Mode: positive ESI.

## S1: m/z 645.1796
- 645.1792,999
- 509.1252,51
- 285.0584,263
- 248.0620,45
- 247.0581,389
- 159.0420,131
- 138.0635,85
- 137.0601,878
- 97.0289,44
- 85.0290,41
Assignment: Ion C29H34NaO15+, likely [M+Na]+ of C29H34O15; structure open. Retention 12.8 min.
Fragment ions: 85.0290 C4H5O2+ | 97.0289 C5H5O2+ | 137.0601 C8H9O2+ | 159.0420 C8H8NaO2+ | 247.0581 C11H12NaO5+ | 645.1792 C29H34NaO15+ (precursor)

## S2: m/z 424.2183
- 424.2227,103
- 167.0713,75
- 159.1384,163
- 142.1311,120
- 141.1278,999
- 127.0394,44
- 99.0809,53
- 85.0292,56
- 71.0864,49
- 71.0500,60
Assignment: Ion C18H34NO10+, likely [M+NH4]+ of C18H30O10; structure open. Retention 12.5 min.
Fragment ions: 71.0500 C4H7O+ | 71.0864 C5H11+ | 85.0292 C4H5O2+ | 99.0809 C6H11O+ | 127.0394 C6H7O3+ | 141.1278 C9H17O+ | 159.1384 C9H19O2+ | 167.0713 C9H11O3+ | 424.2227 C18H34NO10+ (precursor)

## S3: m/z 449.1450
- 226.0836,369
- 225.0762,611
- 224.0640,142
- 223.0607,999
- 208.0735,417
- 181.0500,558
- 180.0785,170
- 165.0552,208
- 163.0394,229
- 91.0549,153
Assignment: Composition C22H25O10+; not identified further. Likely class: Organooxygen compounds. Retention 12.3 min.
Fragment ions: 91.0549 C7H7+ | 163.0394 C9H7O3+ | 165.0552 C9H9O3+ | 180.0785 C10H12O3+• | 181.0500 C9H9O4+ | 208.0735 C11H12O4+• | 223.0607 C11H11O5+ | 225.0762 C11H13O5+

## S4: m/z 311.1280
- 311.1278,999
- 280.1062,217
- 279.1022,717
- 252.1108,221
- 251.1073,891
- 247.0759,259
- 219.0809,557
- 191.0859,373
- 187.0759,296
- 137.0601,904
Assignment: Composition C19H19O4+; not identified further. Retention 12.1 min.
Fragment ions: 137.0601 C8H9O2+ | 187.0759 C12H11O2+ | 191.0859 C15H11+ | 219.0809 C16H11O+ (C3H8O3 lost) | 247.0759 C17H11O2+ (C2H8O2 lost) | 251.1073 C17H15O2+ (C2H4O2 lost) | 279.1022 C18H15O3+ (CH4O lost) | 311.1278 C19H19O4+ (precursor)

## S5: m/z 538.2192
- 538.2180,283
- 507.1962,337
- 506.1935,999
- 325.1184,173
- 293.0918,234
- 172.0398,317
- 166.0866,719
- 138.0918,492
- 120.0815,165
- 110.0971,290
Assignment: Ion C28H32N3O8+, likely [M+H]+ of C28H31N3O8; structure open. Retention 12.7 min.
Fragment ions: 110.0971 C7H12N+ | 120.0815 C8H10N+ | 138.0918 C8H12NO+ | 166.0866 C9H12NO2+ | 172.0398 C10H6NO2+ | 293.0918 C14H15NO6+• | 506.1935 C27H28N3O7+ (CH4O lost) | 538.2180 C28H32N3O8+ (precursor)

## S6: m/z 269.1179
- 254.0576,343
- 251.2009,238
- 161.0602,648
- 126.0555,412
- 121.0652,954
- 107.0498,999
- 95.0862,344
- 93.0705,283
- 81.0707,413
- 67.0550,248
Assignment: Ion C17H17O3+, likely [M+H]+ of C17H16O3; structure open. Retention 12.9 min.
Fragment ions: 67.0550 C5H7+ | 81.0707 C6H9+ | 93.0705 C7H9+ | 95.0862 C7H11+ | 107.0498 C7H7O+ | 121.0652 C8H9O+ | 161.0602 C10H9O2+

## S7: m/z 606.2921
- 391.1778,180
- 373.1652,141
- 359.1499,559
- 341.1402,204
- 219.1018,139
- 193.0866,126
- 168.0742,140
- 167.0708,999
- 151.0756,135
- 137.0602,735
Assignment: Ion C31H44NO11+, likely [M+NH4]+ of C31H40O11; structure open. Retention 12.6 min.
Fragment ions: 137.0602 C8H9O2+ | 151.0756 C9H11O2+ | 167.0708 C9H11O3+ | 193.0866 C11H13O3+ | 219.1018 C13H15O3+ | 341.1402 C20H21O5+ | 359.1499 C20H23O6+ | 391.1778 C21H27O7+

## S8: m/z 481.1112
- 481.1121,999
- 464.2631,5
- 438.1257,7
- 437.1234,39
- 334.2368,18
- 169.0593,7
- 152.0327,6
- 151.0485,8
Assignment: Ion C20H26KO11+, likely [M+K]+ of C20H26O11; structure open. Another ion of the same compound would help confirm this. Retention 12.5 min.
Fragment ions: 437.1234 C19H26KO9+ (CO2 lost) | 481.1121 C20H26KO11+ (precursor)

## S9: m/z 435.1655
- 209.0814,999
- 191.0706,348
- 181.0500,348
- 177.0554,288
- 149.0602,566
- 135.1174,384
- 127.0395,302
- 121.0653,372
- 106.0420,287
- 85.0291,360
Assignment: Composition C22H27O9+; not identified further. Retention 12.2 min.
Fragment ions: 85.0291 C4H5O2+ | 106.0420 C7H6O+• | 121.0653 C8H9O+ | 127.0395 C6H7O3+ | 135.1174 C10H15+ | 149.0602 C9H9O2+ | 177.0554 C10H9O3+ | 181.0500 C9H9O4+ | 191.0706 C11H11O3+ | 209.0814 C11H13O4+

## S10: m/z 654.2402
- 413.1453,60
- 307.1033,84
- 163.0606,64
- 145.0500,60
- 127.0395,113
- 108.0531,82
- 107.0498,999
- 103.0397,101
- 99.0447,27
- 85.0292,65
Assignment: Ion C30H40NO15+, likely [M+NH4]+ of C30H36O15; structure open. Retention 12.5 min.
Fragment ions: 85.0292 C4H5O2+ | 103.0397 C4H7O3+ | 107.0498 C7H7O+ | 127.0395 C6H7O3+ | 145.0500 C6H9O4+ | 163.0606 C6H11O5+ | 307.1033 C12H19O9+ | 413.1453 C19H25O10+

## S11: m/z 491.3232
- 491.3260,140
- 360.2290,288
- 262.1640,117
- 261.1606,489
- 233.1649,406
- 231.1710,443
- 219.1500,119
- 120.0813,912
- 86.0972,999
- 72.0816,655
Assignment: Ion C26H43N4O5+, likely [M+H]+ of C26H42N4O5; structure open. Retention 12.9 min.
Fragment ions: 72.0816 C4H10N+ | 86.0972 C5H12N+ | 120.0813 C8H10N+ | 219.1500 C13H19N2O+ | 231.1710 C11H23N2O3+ | 261.1606 C15H21N2O2+ | 360.2290 C20H30N3O3+ | 491.3260 C26H43N4O5+ (precursor)

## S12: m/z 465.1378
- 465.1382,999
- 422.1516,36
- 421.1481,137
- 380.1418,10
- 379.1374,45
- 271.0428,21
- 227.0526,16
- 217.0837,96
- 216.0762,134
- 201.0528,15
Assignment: Ion C20H26NaO11+, likely [M+Na]+ of C20H26O11; structure open. Retention 12.4 min.
Ranked candidates for C20H26O11 [M+Na]+: 0.18 CC=Cc1cc(OC)c(OC2OC(COC(=O)CC(=O)O)C(O)C(O)C2O)c(OC)c1 (in silico) | 0.82 not listed
Fragment ions: 201.0528 C10H10NaO3+ | 216.0762 C11H13NaO3+• | 217.0837 C11H14NaO3+ | 271.0428 C9H12NaO8+ | 379.1374 C17H24NaO8+ (C3H2O3 lost) | 421.1481 C19H26NaO9+ (CO2 lost) | 465.1382 C20H26NaO11+ (precursor)

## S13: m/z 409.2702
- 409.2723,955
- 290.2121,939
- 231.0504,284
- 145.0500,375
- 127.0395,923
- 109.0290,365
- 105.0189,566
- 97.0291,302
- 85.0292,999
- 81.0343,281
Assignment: Ion C22H37N2O5+, likely [M+H]+ of C22H36N2O5; structure open. Retention 12.5 min.
Fragment ions: 81.0343 C5H5O+ | 85.0292 C4H5O2+ | 97.0291 C5H5O2+ | 105.0189 C3H5O4+ | 109.0290 C6H5O2+ | 127.0395 C6H7O3+ | 145.0500 C6H9O4+ | 290.2121 C18H28NO2+ | 409.2723 C22H37N2O5+ (precursor)

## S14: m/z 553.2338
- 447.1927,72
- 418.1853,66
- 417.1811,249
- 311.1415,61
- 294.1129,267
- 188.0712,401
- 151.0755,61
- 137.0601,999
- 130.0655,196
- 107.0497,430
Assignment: Ion C33H33N2O6+, likely [M+H]+ of C33H32N2O6; structure open. Retention 12.8 min.
Fragment ions: 107.0497 C7H7O+ | 130.0655 C9H8N+ | 137.0601 C8H9O2+ | 151.0755 C9H11O2+ | 188.0712 C11H10NO2+ | 294.1129 C18H16NO3+ | 311.1415 C18H19N2O3+ | 447.1927 C26H27N2O5+

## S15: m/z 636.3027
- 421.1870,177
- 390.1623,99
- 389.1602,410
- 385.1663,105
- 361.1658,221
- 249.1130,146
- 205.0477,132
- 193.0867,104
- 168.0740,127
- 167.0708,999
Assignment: Ion C32H46NO12+, likely [M+NH4]+ of C32H42O12; structure open. Retention 12.4 min.
Ranked candidates for C32H42O12 [M+NH4]+: 0.10 COc1cc(C(O)C(CO)Oc2c(OC)cc(CC(CO)C(CO)Cc3cc(OC)c(O)c(OC)c3)cc2OC)ccc1O (in silico) | 0.90 not listed
Fragment ions: 167.0708 C9H11O3+ | 193.0867 C11H13O3+ | 249.1130 C14H17O4+ | 361.1658 C20H25O6+ | 385.1663 C22H25O6+ | 389.1602 C21H25O7+ | 421.1870 C22H29O8+

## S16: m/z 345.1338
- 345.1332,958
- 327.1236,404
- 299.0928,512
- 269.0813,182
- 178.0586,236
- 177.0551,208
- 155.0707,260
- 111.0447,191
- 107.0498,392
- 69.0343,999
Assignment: Composition C19H21O6+; not identified further. Retention 13.1 min.
Fragment ions: 69.0343 C4H5O+ | 107.0498 C7H7O+ | 111.0447 C6H7O2+ | 155.0707 C8H11O3+ | 177.0551 C10H9O3+ | 269.0813 C16H13O4+ (C3H8O2 lost) | 299.0928 C17H15O5+ (C2H6O lost) | 327.1236 C19H19O5+ (H2O lost) | 345.1332 C19H21O6+ (precursor)

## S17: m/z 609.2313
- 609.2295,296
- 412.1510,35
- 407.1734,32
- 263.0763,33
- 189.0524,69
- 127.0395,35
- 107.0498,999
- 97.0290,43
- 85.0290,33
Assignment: Ion C31H38NaO11+, likely [M+Na]+ of C31H38O11; structure open. Retention 12.9 min.
Fragment ions: 97.0290 C5H5O2+ | 107.0498 C7H7O+ | 189.0524 C9H10NaO3+ | 609.2295 C31H38NaO11+ (precursor)

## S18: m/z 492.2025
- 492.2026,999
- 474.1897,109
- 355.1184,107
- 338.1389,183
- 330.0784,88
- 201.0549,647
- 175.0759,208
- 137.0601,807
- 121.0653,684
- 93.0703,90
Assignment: Composition C28H30NO7+; not identified further. Retention 12.3 min.
Fragment ions: 93.0703 C7H9+ | 121.0653 C8H9O+ | 137.0601 C8H9O2+ | 175.0759 C11H11O2+ | 201.0549 C12H9O3+ | 330.0784 C20H12NO4+ | 355.1184 C20H19O6+ | 492.2026 C28H30NO7+ (precursor)

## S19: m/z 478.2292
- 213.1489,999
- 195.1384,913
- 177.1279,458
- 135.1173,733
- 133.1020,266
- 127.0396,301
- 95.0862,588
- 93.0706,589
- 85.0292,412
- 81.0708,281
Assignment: Ion C21H36NO11+, likely [M+NH4]+ of C21H32O11; structure open. Retention 12.6 min.
Fragment ions: 81.0708 C6H9+ | 85.0292 C4H5O2+ | 93.0706 C7H9+ | 95.0862 C7H11+ | 127.0396 C6H7O3+ | 133.1020 C10H13+ | 135.1173 C10H15+ | 177.1279 C12H17O+ | 195.1384 C12H19O2+ | 213.1489 C12H21O3+

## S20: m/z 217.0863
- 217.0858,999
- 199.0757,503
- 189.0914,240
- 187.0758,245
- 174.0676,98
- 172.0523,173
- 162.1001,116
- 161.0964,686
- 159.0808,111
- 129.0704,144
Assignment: Composition C13H13O3+; not identified further. Retention 13.0 min.
Fragment ions: 129.0704 C10H9+ (C3H4O3 lost) | 159.0808 C11H11O+ (C2H2O2 lost) | 161.0964 C11H13O+ (C2O2 lost) | 172.0523 C11H8O2+• | 174.0676 C11H10O2+• | 187.0758 C12H11O2+ (CH2O lost) | 189.0914 C12H13O2+ (CO lost) | 199.0757 C13H11O2+ (H2O lost) | 217.0858 C13H13O3+ (precursor)

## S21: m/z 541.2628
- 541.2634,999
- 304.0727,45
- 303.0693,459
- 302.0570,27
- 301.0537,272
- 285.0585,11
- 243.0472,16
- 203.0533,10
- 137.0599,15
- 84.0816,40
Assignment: Ion C25H42NaO11+, likely [M+Na]+ of C25H42O11; structure open. Retention 12.9 min.
Fragment ions: 301.0537 C10H14NaO9+ | 303.0693 C10H16NaO9+ | 541.2634 C25H42NaO11+ (precursor)

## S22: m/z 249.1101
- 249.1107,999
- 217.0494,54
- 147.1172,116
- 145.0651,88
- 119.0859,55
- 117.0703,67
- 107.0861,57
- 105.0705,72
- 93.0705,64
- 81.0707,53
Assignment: Ion C12H18NaO4+, likely [M+Na]+ of C12H18O4; structure open. Another ion of the same compound would help confirm this. Retention 13.1 min.
Fragment ions: 81.0707 C6H9+ | 93.0705 C7H9+ | 105.0705 C8H9+ | 107.0861 C8H11+ | 117.0703 C9H9+ | 119.0859 C9H11+ | 145.0651 C10H9O+ | 147.1172 C11H15+ | 249.1107 C12H18NaO4+ (precursor)

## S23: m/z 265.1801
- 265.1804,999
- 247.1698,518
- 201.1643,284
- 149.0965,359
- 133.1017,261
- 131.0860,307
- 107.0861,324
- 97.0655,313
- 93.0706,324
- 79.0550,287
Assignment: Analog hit: FA 18:2;O3 | [M+H-2H2O]+ | delta -28.0313 | -C2H4. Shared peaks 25, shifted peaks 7. Ion formula C16H25O3+. Treat the relationship as a lead only. Retention 12.8 min.
Fragment ions: 79.0550 C6H7+ | 93.0706 C7H9+ | 97.0655 C6H9O+ | 107.0861 C8H11+ | 131.0860 C10H11+ | 133.1017 C10H13+ | 149.0965 C10H13O+ | 201.1643 C15H21+ (CH2O2 + H2O lost) | 247.1698 C16H23O2+ (H2O lost) | 265.1804 C16H25O3+ (precursor)

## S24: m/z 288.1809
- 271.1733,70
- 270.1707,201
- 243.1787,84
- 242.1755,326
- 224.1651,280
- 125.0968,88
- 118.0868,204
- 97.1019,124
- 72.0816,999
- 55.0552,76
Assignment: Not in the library, but it fragments like 3-hydroxynonanoyl valine (CCCCCCC(O)CC(=O)NC(C(=O)O)C(C)C) offset by +13.9793 = +O -H2. (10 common, 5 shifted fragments) Ion C14H26NO5+, neutral C14H25NO5. Reads as CH2 oxidized to a carbonyl. Treat the relationship as a lead only. Retention 12.2 min.
Fragment ions: 55.0552 C4H7+ | 72.0816 C4H10N+ | 97.1019 C7H13+ | 118.0868 C5H12NO2+ | 125.0968 C8H13O+ | 224.1651 C13H22NO2+ (CH2O2 + H2O lost) | 242.1755 C13H24NO3+ (CH2O2 lost) | 270.1707 C14H24NO4+ (H2O lost)

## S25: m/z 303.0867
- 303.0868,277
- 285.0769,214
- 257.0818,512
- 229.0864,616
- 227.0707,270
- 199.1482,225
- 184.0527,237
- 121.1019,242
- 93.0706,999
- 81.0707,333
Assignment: Ion C16H15O6+, likely [M+H]+ of C16H14O6; structure open. Retention 13.0 min.
Fragment ions: 81.0707 C6H9+ | 93.0706 C7H9+ | 184.0527 C12H8O2+• | 227.0707 C14H11O3+ (C2H4O3 lost) | 229.0864 C14H13O3+ (C2H2O3 lost) | 257.0818 C15H13O4+ (CH2O2 lost) | 285.0769 C16H13O5+ (H2O lost) | 303.0868 C16H15O6+ (precursor)

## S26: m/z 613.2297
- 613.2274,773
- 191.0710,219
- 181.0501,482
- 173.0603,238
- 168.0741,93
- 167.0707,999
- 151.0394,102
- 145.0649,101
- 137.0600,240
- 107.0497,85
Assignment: Best ion formula, uncertain: C32H37O12+. Retention 13.0 min.
Fragment ions: 107.0497 C7H7O+ | 137.0600 C8H9O2+ | 145.0649 C10H9O+ | 151.0394 C8H7O3+ | 167.0707 C9H11O3+ | 173.0603 C11H9O2+ | 181.0501 C9H9O4+ | 191.0710 C11H11O3+ | 613.2274 C32H37O12+ (precursor)

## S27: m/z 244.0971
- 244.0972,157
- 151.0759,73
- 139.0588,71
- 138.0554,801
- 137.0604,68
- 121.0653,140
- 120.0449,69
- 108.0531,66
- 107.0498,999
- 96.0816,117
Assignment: Ion C14H14NO3+, likely [M+H]+ of C14H13NO3; structure open. Retention 12.4 min.
Ranked candidates for C14H13NO3 [M+H]+: 0.05 (4-hydroxyphenyl)methyl 4-aminobenzoate, Nc1ccc(C(=O)OCc2ccc(O)cc2)cc1 | 0.04 4-[(2-hydroxyphenyl)methylamino]benzoic acid, O=C(O)c1ccc(NCc2ccccc2O)cc1 | 0.04 4-[(4-hydroxyphenyl)methylamino]benzoic acid, O=C(O)c1ccc(NCc2ccc(O)cc2)cc1 | 0.87 not listed
Fragment ions: 96.0816 C6H10N+ | 107.0498 C7H7O+ | 120.0449 C7H6NO+ | 121.0653 C8H9O+ | 137.0604 C8H9O2+ | 138.0554 C7H8NO2+ | 151.0759 C9H11O2+ (C5H3NO lost) | 244.0972 C14H14NO3+ (precursor)

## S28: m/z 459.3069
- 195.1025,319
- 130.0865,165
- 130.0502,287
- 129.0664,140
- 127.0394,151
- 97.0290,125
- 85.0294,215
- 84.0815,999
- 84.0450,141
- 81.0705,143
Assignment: Ion C23H43N2O7+, likely [M+H]+ of C23H42N2O7; structure open. Another ion of the same compound would help confirm this. Retention 12.4 min.
Fragment ions: 81.0705 C6H9+ | 84.0450 C4H6NO+ | 84.0815 C5H10N+ | 85.0294 C4H5O2+ | 97.0290 C5H5O2+ | 127.0394 C6H7O3+ | 129.0664 C5H9N2O2+ | 130.0502 C5H8NO3+ | 130.0865 C6H12NO2+ | 195.1025 C11H15O3+

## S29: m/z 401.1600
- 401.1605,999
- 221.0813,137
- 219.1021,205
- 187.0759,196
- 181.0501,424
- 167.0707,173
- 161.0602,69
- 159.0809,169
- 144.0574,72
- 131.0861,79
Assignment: Ion C22H25O7+, likely [M+H]+ of C22H24O7; structure open. Retention 12.5 min.
Fragment ions: 131.0861 C10H11+ | 144.0574 C10H8O+• | 159.0809 C11H11O+ | 161.0602 C10H9O2+ | 167.0707 C9H11O3+ | 181.0501 C9H9O4+ | 187.0759 C12H11O2+ | 219.1021 C13H15O3+ | 221.0813 C12H13O4+ | 401.1605 C22H25O7+ (precursor)

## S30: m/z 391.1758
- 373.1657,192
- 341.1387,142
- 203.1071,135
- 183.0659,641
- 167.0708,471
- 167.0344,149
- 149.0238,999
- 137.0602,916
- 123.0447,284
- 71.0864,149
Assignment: Composition C21H27O7+; not identified further. Retention 12.7 min.
Fragment ions: 71.0864 C5H11+ | 123.0447 C7H7O2+ | 137.0602 C8H9O2+ | 149.0238 C8H5O3+ | 167.0344 C8H7O4+ | 167.0708 C9H11O3+ | 183.0659 C9H11O4+ | 203.1071 C13H15O2+ | 373.1657 C21H25O6+ (H2O lost)

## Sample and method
Source: Cyrtopodium glutiniferum
Acquired on: Q Exactive Plus
Preparation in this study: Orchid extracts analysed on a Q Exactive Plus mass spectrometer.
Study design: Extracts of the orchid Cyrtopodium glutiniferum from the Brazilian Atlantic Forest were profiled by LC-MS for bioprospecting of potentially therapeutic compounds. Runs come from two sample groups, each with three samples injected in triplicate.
Project: Cyrtopodium glutiniferum Atlantic Forest
